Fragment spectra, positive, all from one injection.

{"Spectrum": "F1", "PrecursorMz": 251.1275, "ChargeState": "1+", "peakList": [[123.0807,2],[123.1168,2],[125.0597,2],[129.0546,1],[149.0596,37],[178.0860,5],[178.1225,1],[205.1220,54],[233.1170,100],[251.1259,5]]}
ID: C14H19O4+; most likely C14H18O4 as [M+H]+. No structure assigned. Retention 4.0 min.
Annotated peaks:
149.0596 C9H9O2+
205.1220 C13H17O2+ (CH2O2 lost)
233.1170 C14H17O3+ (H2O lost)
251.1259 C14H19O4+ precursor
Chance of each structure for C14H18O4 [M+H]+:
5-(4-ethoxyphenyl)-3-methyl-5-oxopentanoic acid, CCOc1ccc(C(=O)CC(C)CC(=O)O)cc1, p=0.22
6-(4-ethoxyphenyl)-6-oxohexanoic acid, CCOc1ccc(C(=O)CCCCC(=O)O)cc1, p=0.17
other, p=0.61

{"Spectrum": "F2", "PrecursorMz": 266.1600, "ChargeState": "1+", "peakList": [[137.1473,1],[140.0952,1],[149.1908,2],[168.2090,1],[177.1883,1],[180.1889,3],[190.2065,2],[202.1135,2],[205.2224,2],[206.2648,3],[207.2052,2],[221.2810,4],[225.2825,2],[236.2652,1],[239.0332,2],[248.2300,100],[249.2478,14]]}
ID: No annotation. Retention 4.4 min.

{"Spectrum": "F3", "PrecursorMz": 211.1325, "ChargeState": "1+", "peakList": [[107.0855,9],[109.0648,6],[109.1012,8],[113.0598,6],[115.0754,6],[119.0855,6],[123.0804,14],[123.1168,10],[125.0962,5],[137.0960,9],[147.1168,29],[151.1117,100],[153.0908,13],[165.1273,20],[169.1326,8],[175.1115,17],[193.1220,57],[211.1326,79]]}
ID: Composition C12H19O3+; not identified further. Retention 5.6 min.
Annotated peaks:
107.0855 C8H11+
109.0648 C7H9O+
109.1012 C8H13+
113.0598 C6H9O2+ (C6H10O lost)
115.0754 C6H11O2+ (C6H8O lost)
119.0855 C9H11+ (C3H8O3 lost)
123.0804 C8H11O+ (C4H8O2 lost)
123.1168 C9H15+ (C3H4O3 lost)
125.0962 C8H13O+ (C4H6O2 lost)
137.0960 C9H13O+ (C3H6O2 lost)
147.1168 C11H15+ (CH2O2 + H2O lost)
151.1117 C10H15O+ (C2H4O2 lost)
153.0908 C9H13O2+ (C3H6O lost)
165.1273 C11H17O+ (CH2O2 lost)
175.1115 C12H15O+ (2 H2O lost)
193.1220 C12H17O2+ (H2O lost)
211.1326 C12H19O3+ precursor

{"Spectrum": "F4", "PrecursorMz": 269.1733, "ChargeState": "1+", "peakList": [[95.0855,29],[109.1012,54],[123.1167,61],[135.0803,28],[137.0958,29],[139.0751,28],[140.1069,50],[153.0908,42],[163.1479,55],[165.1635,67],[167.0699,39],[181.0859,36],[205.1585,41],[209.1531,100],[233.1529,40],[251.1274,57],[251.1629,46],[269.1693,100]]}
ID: Composition C15H25O4+; not identified further. Retention 4.9 min.
Annotated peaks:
95.0855 C7H11+
109.1012 C8H13+
123.1167 C9H15+
135.0803 C9H11O+
137.0958 C9H13O+
139.0751 C8H11O2+
153.0908 C9H13O2+
163.1479 C12H19+
165.1635 C12H21+
167.0699 C9H11O3+
181.0859 C10H13O3+ (C5H12O lost)
205.1585 C14H21O+ (CH2O2 + H2O lost)
209.1531 C13H21O2+ (C2H4O2 lost)
233.1529 C15H21O2+ (2 H2O lost)
251.1629 C15H23O3+ (H2O lost)

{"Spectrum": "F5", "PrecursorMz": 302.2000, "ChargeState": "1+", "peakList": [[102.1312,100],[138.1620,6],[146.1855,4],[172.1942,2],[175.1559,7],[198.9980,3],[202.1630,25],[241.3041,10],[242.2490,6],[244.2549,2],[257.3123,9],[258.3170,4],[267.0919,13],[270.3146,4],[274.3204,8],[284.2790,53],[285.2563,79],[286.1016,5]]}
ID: Not annotated. Retention 2.8 min.

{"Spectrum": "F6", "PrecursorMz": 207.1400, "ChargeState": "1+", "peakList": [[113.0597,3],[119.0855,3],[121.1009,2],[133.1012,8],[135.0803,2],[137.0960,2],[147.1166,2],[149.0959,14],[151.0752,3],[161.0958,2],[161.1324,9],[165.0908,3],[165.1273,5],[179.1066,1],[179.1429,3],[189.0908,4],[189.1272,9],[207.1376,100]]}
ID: Composition C13H19O2+; not identified further. Retention 5.5 min.
Annotated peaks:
113.0597 C6H9O2+ (C7H10 lost)
119.0855 C9H11+ (C4H8O2 lost)
121.1009 C9H13+ (C4H6O2 lost)
133.1012 C10H13+ (C3H6O2 lost)
135.0803 C9H11O+ (C4H8O lost)
137.0960 C9H13O+ (C4H6O lost)
147.1166 C11H15+ (C2H4O2 lost)
149.0959 C10H13O+ (C3H6O lost)
151.0752 C9H11O2+ (C4H8 lost)
161.0958 C11H13O+ (C2H6O lost)
161.1324 C12H17+ (CH2O2 lost)
165.0908 C10H13O2+ (C3H6 lost)
165.1273 C11H17O+ (C2H2O lost)
179.1066 C11H15O2+ (C2H4 lost)
179.1429 C12H19O+ (CO lost)
189.1272 C13H17O+ (H2O lost)
207.1376 C13H19O2+ precursor

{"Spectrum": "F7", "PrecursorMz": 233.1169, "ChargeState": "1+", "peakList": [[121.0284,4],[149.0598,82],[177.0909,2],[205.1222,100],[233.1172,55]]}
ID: Composition C14H17O3+; not identified further. Retention 4.0 min.
Annotated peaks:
121.0284 C7H5O2+
149.0598 C9H9O2+ (C5H8O lost)
205.1222 C13H17O2+ (CO lost)
233.1172 C14H17O3+ precursor

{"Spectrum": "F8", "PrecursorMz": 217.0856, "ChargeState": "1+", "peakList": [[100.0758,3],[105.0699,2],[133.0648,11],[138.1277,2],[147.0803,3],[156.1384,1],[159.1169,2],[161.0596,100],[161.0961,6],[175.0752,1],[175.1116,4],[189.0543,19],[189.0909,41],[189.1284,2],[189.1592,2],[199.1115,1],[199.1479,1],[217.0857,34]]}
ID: Composition C13H13O3+; not identified further. Retention 5.8 min.
Annotated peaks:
133.0648 C9H9O+ (C4H4O2 lost)
161.0596 C10H9O2+ (C3H4O lost)
161.0961 C11H13O+ (C2O2 lost)
189.0543 C11H9O3+ (C2H4 lost)
189.0909 C12H13O2+ (CO lost)
217.0857 C13H13O3+ precursor

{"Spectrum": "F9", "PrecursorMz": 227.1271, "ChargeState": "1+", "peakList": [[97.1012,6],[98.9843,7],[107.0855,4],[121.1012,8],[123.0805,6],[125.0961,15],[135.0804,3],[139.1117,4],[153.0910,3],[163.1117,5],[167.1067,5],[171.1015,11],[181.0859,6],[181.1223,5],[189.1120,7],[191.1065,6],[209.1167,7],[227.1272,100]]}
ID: C12H19O4+; most likely C12H18O4 as [M+H]+. No structure assigned. Retention 2.9 min.
Annotated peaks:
97.1012 C7H13+
107.0855 C8H11+
121.1012 C9H13+
123.0805 C8H11O+
125.0961 C8H13O+
135.0804 C9H11O+ (C3H8O3 lost)
139.1117 C9H15O+ (C3H4O3 lost)
153.0910 C9H13O2+ (C3H6O2 lost)
163.1117 C11H15O+ (CH2O2 + H2O lost)
167.1067 C10H15O2+ (C2H4O2 lost)
171.1015 C9H15O3+ (C3H4O lost)
181.0859 C10H13O3+ (C2H6O lost)
181.1223 C11H17O2+ (CH2O2 lost)
189.1120 C9H17O4+ (C3H2 lost)
191.1065 C12H15O2+ (2 H2O lost)
209.1167 C12H17O3+ (H2O lost)
227.1272 C12H19O4+ precursor

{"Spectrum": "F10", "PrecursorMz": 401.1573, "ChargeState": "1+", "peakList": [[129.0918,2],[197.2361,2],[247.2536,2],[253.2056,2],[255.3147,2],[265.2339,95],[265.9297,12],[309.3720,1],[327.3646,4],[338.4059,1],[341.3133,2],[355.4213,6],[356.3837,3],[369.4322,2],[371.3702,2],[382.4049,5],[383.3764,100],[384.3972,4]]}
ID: Unknown. Retention 5.4 min.

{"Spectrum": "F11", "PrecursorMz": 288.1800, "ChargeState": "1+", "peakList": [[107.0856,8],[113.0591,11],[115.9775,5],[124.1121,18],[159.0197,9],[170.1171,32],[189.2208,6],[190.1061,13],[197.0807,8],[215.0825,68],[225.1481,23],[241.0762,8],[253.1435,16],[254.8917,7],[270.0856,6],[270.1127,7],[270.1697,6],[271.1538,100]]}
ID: Composition C14H26NO5+; not identified further. Retention 2.9 min.
Annotated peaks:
107.0856 C8H11+
113.0591 C6H9O2+
124.1121 C8H14N+
170.1171 C9H16NO2+
190.1061 C8H16NO4+ (C6H10O lost)
225.1481 C13H21O3+ (CH5NO2 lost)
253.1435 C14H21O4+ (H2O + NH3 lost)
270.1697 C14H24NO4+ (H2O lost)
271.1538 C14H23O5+ (NH3 lost)

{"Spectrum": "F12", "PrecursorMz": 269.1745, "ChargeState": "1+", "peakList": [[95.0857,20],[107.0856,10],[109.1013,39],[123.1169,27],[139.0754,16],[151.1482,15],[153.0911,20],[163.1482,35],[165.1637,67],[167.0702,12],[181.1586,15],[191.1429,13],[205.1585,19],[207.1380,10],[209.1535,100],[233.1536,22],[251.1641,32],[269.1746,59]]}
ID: Composition C15H25O4+; not identified further. Retention 2.7 min.
Annotated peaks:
95.0857 C7H11+
107.0856 C8H11+
109.1013 C8H13+
123.1169 C9H15+
139.0754 C8H11O2+
151.1482 C11H19+
153.0911 C9H13O2+
163.1482 C12H19+
165.1637 C12H21+
167.0702 C9H11O3+
181.1586 C12H21O+ (C3H4O3 lost)
191.1429 C13H19O+ (C2H6O3 lost)
205.1585 C14H21O+ (CH2O2 + H2O lost)
207.1380 C13H19O2+ (C2H6O2 lost)
209.1535 C13H21O2+ (C2H4O2 lost)
233.1536 C15H21O2+ (2 H2O lost)
251.1641 C15H23O3+ (H2O lost)
269.1746 C15H25O4+ precursor

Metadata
Species: Homo sapiens
Instrument: LTQ Orbitrap Velos
Preparation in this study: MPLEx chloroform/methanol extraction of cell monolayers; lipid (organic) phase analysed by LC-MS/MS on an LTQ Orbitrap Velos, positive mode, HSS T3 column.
Time: 36 h
Material: primary human airway epithelial cells
Treatment: icMERS-CoV infection
Method: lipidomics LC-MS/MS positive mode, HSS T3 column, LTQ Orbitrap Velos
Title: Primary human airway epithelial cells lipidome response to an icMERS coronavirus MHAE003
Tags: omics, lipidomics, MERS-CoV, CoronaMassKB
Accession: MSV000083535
